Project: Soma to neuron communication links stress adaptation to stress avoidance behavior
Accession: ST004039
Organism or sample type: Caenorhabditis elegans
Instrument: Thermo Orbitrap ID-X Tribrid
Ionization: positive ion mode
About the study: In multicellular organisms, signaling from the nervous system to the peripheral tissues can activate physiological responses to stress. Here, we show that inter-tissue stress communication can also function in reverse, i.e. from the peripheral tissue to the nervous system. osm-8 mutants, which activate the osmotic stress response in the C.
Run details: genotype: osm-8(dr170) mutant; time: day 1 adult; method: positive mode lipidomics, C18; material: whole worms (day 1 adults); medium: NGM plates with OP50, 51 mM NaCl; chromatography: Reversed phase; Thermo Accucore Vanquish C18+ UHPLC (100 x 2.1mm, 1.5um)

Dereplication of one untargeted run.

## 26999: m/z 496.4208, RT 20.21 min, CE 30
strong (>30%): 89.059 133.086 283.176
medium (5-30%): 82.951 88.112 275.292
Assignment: Ion formula C26H58NO7+; adduct and structure open.
Assigned peaks: 283.176 = C12H27O7+

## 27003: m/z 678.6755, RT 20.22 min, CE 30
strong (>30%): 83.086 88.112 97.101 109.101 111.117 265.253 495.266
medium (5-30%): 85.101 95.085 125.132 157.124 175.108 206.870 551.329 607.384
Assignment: Ion formula C44H88NO3+; adduct and structure open.
Assigned peaks: 83.086 = C6H11+; 85.101 = C6H13+; 95.085 = C7H11+; 97.101 = C7H13+; 109.101 = C8H13+; 111.117 = C8H15+; 125.132 = C9H17+; 265.253 = C18H33O+

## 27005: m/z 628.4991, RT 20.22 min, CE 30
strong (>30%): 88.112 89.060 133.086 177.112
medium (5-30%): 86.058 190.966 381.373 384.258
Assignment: Ion formula C32H70NO10+; adduct and structure open.
Assigned peaks: 89.060 = C4H9O2+; 133.086 = C6H13O3+; 177.112 = C8H17O4+; 384.258 = C17H38NO8+

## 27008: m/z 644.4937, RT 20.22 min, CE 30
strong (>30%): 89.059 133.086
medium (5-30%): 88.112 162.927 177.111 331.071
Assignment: Ion formula C32H70NO11+; adduct and structure open.
Assigned peaks: 89.059 = C4H9O2+; 133.086 = C6H13O3+; 177.111 = C8H17O4+

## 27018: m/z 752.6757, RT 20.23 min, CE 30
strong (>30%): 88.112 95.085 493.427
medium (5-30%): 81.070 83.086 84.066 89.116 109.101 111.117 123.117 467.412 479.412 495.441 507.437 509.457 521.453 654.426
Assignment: Ion formula C46H90NO6+; adduct and structure open. Class: Glycerolipids.
Assigned peaks: 81.070 = C6H9+; 83.086 = C6H11+; 95.085 = C7H11+; 109.101 = C8H13+; 111.117 = C8H15+; 123.117 = C9H15+; 495.441 = C31H59O4+

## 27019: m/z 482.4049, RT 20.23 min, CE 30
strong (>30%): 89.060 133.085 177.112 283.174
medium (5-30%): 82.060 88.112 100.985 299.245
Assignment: Ion formula C25H56NO7+; adduct and structure open. Class: Organooxygen compounds.
Assigned peaks: 283.174 = C12H27O7+

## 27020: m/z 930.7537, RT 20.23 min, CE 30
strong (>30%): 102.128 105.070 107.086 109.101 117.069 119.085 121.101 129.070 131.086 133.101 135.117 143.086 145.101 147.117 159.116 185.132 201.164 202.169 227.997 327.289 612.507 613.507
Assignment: Ion formula C60H100NO6+; adduct and structure open.
Assigned peaks: 105.070 = C8H9+; 107.086 = C8H11+; 109.101 = C8H13+; 117.069 = C9H9+; 119.085 = C9H11+; 121.101 = C9H13+; 129.070 = C10H9+; 131.086 = C10H11+; 133.101 = C10H13+; 135.117 = C10H15+; 145.101 = C11H13+; 147.117 = C11H15+; 159.116 = C12H15+; 185.132 = C14H17+; 201.164 = C15H21+; 327.289 = C20H39O3+; 613.507 = C39H67NO4+•

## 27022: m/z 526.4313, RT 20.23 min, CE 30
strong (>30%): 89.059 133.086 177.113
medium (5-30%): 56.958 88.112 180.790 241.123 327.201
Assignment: Ion formula C27H60NO8+; adduct and structure open.
Assigned peaks: 327.201 = C14H31O8+

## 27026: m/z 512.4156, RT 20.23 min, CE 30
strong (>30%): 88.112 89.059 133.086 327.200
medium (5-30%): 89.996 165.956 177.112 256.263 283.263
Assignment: Ion formula C26H58NO8+; adduct and structure open.
Assigned peaks: 89.059 = C4H9O2+; 133.086 = C6H13O3+; 177.112 = C8H17O4+; 256.263 = C16H34NO+; 327.200 = C14H31O8+

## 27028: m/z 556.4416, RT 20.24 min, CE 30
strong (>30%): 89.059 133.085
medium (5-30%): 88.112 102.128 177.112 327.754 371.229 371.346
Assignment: Ion formula C28H62NO9+; adduct and structure open.
Assigned peaks: 89.059 = C4H9O2+; 133.085 = C6H13O3+; 177.112 = C8H17O4+

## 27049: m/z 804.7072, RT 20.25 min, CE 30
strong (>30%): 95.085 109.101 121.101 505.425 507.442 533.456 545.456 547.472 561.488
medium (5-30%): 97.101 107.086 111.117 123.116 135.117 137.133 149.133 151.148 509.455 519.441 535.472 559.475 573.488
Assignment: triacylglycerol; TG 47:3; C50H90O6; [M+NH4]+.
Assigned peaks: 95.085 = C7H11+; 97.101 = C7H13+; 107.086 = C8H11+; 109.101 = C8H13+; 111.117 = C8H15+; 121.101 = C9H13+; 123.116 = C9H15+; 135.117 = C10H15+; 137.133 = C10H17+; 149.133 = C11H17+; 151.148 = C11H19+; 505.425 = C32H57O4+; 509.455 = C32H61O4+; 519.441 = C33H59O4+; 533.456 = C34H61O4+; 535.472 = C34H63O4+; 545.456 = C35H61O4+; 547.472 = C35H63O4+; 561.488 = C36H65O4+; 573.488 = C37H65O4+

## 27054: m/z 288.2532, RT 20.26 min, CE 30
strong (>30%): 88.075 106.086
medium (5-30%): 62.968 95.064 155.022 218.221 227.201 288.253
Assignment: Lauryl diethanolamide, CCCCCCCCCCCC(=O)N(CCO)CCO or a close isomer (C16H33NO3, [M+H]+).
Assigned peaks: 88.075 = C4H10NO+; 106.086 = C4H12NO2+; 227.201 = C14H27O2+; 288.253 = precursor
Possible structures for C16H33NO3 [M+H]+ (probability): Lauryl diethanolamide, CCCCCCCCCCCC(=O)N(CCO)CCO 0.16; other 0.84

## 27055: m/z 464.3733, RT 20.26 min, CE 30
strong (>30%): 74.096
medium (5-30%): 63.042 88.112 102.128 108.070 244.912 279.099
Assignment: Ion formula C28H50NO4+; adduct and structure open.
Assigned peaks: 74.096 = C4H12N+; 88.112 = C5H14N+; 102.128 = C6H16N+

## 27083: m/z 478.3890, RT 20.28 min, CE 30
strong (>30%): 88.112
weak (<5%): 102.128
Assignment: Ion formula C29H52NO4+; adduct and structure open.
Assigned peaks: 88.112 = C5H14N+

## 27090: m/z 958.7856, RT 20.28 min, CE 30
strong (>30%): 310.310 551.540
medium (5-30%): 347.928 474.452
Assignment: Ion formula C62H104NO6+; adduct and structure open.
Assigned peaks: 310.310 = C20H40NO+; 474.452 = C28H60NO4+; 551.540 = C36H71O3+

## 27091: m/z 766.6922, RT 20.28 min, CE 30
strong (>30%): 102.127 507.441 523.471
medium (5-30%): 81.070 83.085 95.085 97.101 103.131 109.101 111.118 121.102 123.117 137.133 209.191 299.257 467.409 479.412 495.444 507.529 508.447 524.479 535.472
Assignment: Ion formula C47H92NO6+; adduct and structure open. Class: Glycerolipids.
Assigned peaks: 81.070 = C6H9+; 83.085 = C6H11+; 95.085 = C7H11+; 97.101 = C7H13+; 109.101 = C8H13+; 121.102 = C9H13+; 123.117 = C9H15+; 299.257 = C18H35O3+; 467.409 = C29H55O4+; 507.441 = C32H59O4+; 523.471 = C33H63O4+; 535.472 = C34H63O4+

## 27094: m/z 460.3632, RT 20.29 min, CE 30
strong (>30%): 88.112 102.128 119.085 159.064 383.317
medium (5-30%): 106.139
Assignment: Ion formula C25H50NO6+; adduct and structure open.
Assigned peaks: 119.085 = C9H11+; 159.064 = C7H11O4+

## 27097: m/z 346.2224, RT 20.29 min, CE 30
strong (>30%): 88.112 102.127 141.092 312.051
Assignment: Ion formula C17H32NO6+; adduct and structure open.
Assigned peaks: 88.112 = C5H14N+; 102.127 = C6H16N+; 141.092 = C8H13O2+

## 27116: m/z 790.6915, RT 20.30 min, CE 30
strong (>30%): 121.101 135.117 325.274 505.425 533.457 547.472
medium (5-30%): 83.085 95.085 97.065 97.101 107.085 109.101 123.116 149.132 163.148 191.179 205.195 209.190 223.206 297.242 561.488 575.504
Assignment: triacylglycerol; TG 46:3; C49H88O6; [M+NH4]+. Only the total of carbons and double bonds is known.
Assigned peaks: 83.085 = C6H11+; 95.085 = C7H11+; 97.065 = C6H9O+; 97.101 = C7H13+; 107.085 = C8H11+; 109.101 = C8H13+; 121.101 = C9H13+; 123.116 = C9H15+; 135.117 = C10H15+; 149.132 = C11H17+; 163.148 = C12H19+; 191.179 = C14H23+; 205.195 = C15H25+; 209.190 = C14H25O+; 223.206 = C15H27O+; 297.242 = C18H33O3+; 325.274 = C20H37O3+; 505.425 = C32H57O4+; 533.457 = C34H61O4+; 547.472 = C35H63O4+; 561.488 = C36H65O4+; 575.504 = C37H67O4+

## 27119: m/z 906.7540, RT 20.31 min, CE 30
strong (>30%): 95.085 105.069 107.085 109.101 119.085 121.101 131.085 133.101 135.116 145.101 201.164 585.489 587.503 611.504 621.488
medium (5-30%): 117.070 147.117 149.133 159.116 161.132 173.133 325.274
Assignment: Ion formula C58H100NO6+; adduct and structure open.
Assigned peaks: 95.085 = C7H11+; 105.069 = C8H9+; 107.085 = C8H11+; 109.101 = C8H13+; 117.070 = C9H9+; 119.085 = C9H11+; 121.101 = C9H13+; 131.085 = C10H11+; 133.101 = C10H13+; 135.116 = C10H15+; 145.101 = C11H13+; 147.117 = C11H15+; 149.133 = C11H17+; 159.116 = C12H15+; 161.132 = C12H17+; 173.133 = C13H17+; 201.164 = C15H21+; 325.274 = C20H37O3+; 585.489 = C41H63NO+•; 587.503 = C38H67O4+; 621.488 = C41H65O4+

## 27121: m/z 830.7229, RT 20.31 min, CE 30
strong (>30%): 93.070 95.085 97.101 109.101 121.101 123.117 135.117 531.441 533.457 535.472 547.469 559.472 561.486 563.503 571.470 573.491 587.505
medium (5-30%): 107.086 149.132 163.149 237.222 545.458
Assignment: Level 3: TG 49:4 | C52H92O6 | [M+NH4]+. Only the total of carbons and double bonds is known.
Assigned peaks: 93.070 = C7H9+; 95.085 = C7H11+; 97.101 = C7H13+; 107.086 = C8H11+; 109.101 = C8H13+; 121.101 = C9H13+; 123.117 = C9H15+; 135.117 = C10H15+; 149.132 = C11H17+; 163.149 = C12H19+; 531.441 = C34H59O4+; 535.472 = C34H63O4+; 559.472 = C36H63O4+; 561.486 = C36H65O4+; 563.503 = C36H67O4+; 571.470 = C37H63O4+

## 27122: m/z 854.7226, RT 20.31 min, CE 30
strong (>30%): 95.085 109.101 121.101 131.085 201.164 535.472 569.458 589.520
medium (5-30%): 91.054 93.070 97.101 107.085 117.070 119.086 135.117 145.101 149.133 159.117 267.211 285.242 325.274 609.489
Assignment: Ion formula C54H96NO6+; adduct and structure open.
Assigned peaks: 91.054 = C7H7+; 93.070 = C7H9+; 95.085 = C7H11+; 97.101 = C7H13+; 107.085 = C8H11+; 109.101 = C8H13+; 117.070 = C9H9+; 119.086 = C9H11+; 121.101 = C9H13+; 131.085 = C10H11+; 135.117 = C10H15+; 145.101 = C11H13+; 149.133 = C11H17+; 159.117 = C12H15+; 201.164 = C15H21+; 267.211 = C20H27+; 285.242 = C17H33O3+; 325.274 = C20H37O3+; 535.472 = C34H63O4+; 589.520 = C41H67NO+•

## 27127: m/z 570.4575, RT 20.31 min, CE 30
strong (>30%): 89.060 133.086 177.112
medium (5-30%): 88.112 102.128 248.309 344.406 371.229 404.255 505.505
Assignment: Likely formula C29H60O9 ([M+NH4]+, ion C29H64NO9+).
Assigned peaks: 89.060 = C4H9O2+; 133.086 = C6H13O3+; 177.112 = C8H17O4+
Possible structures for C29H60O9 [M+NH4]+ (probability): CCCCCCCCCCCC(C)OCCOCCOCCOCCOCCOCCOCCOCCO 0.26; CCCCCCCCCCCCCOCCOCCOCCOCCOCCOCCOCCOCCO 0.14; CCCCCCCCCCC(CC)OCCOCCOCCOCCOCCOCCOCCOCCO (in silico) 0.04; CCCCCCC(CCCCCC)OCCOCCOCCOCCOCCOCCOCCOCCO (in silico) 0.03; other 0.53

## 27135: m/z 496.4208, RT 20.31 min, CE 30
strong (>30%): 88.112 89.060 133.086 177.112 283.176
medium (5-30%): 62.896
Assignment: Ion formula C26H58NO7+; adduct and structure open.
Assigned peaks: 283.176 = C12H27O7+

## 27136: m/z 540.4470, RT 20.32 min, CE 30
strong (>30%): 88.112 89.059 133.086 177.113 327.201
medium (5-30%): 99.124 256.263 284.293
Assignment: Ion formula C28H62NO8+; adduct and structure open.
Assigned peaks: 256.263 = C16H34NO+; 284.293 = C18H38NO+; 327.201 = C14H31O8+
